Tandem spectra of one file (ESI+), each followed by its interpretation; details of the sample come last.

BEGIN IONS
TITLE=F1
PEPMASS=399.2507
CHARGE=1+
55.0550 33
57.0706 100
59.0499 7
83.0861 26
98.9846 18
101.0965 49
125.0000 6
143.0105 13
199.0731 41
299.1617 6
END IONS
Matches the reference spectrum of Tri(butoxyethyl)phosphate. Formula C18H39O7P, ion [M+H]+, structure CCCCOCCOP(=O)(OCCOCCCC)OCCOCCCC. A positional isomer or stereoisomer could give the same spectrum. Observed at 604 s.
Annotated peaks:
55.0550 = C4H7+
57.0706 = C4H9+
59.0499 = C3H7O+
83.0861 = C6H11+
98.9846 = H4O4P+
101.0965 = C6H13O+
125.0000 = C2H6O4P+
143.0105 = C2H8O5P+
199.0731 = C6H16O5P+
299.1617 = C12H28O6P+

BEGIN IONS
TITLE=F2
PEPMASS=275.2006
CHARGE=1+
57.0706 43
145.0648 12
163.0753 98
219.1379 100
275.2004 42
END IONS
C18H27O2+; most likely C18H26O2 as [M+H]+. No structure assigned. Class: Benzene and substituted derivatives. Estimated probability 0.92. Observed at 608 s.
Annotated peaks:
57.0706 = C4H9+
145.0648 = C10H9O+
163.0753 = C10H11O2+
219.1379 = C14H19O2+ (C4H8 lost)
275.2004 = C18H27O2+ (precursor)
Ranked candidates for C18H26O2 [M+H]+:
0.20 4-(3,5-ditert-butyl-4-hydroxyphenyl)but-3-en-2-one, CC(=O)C=Cc1cc(C(C)(C)C)c(O)c(C(C)(C)C)c1
0.15 3-(3,5-ditert-butyl-4-hydroxyphenyl)-2-methylprop-2-enal, CC(C=O)=Cc1cc(C(C)(C)C)c(O)c(C(C)(C)C)c1
0.65 something else

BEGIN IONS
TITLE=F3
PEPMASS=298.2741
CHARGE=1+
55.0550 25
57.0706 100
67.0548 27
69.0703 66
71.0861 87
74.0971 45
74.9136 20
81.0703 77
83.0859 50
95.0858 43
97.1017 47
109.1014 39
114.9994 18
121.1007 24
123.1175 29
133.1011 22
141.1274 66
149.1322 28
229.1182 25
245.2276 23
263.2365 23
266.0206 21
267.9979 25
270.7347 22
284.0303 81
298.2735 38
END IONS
Ion formula C18H36NO2+; adduct and structure open. Estimated probability 1.00. Observed at 609 s.
Annotated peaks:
55.0550 = C4H7+
57.0706 = C4H9+
67.0548 = C5H7+
69.0703 = C5H9+
71.0861 = C5H11+
81.0703 = C6H9+
83.0859 = C6H11+
95.0858 = C7H11+
97.1017 = C7H13+
109.1014 = C8H13+
121.1007 = C9H13+
123.1175 = C9H15+
133.1011 = C10H13+
141.1274 = C9H17O+
149.1322 = C11H17+
245.2276 = C18H29+ (2 H2O + NH3 lost)
298.2735 = C18H36NO2+ (precursor)

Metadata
Source given for the study: environmental samples
Mass spectrometer: Q Exactive
Setting: CTD cast seawater
Method: LC-MS/MS positive mode, Q Exactive
Material: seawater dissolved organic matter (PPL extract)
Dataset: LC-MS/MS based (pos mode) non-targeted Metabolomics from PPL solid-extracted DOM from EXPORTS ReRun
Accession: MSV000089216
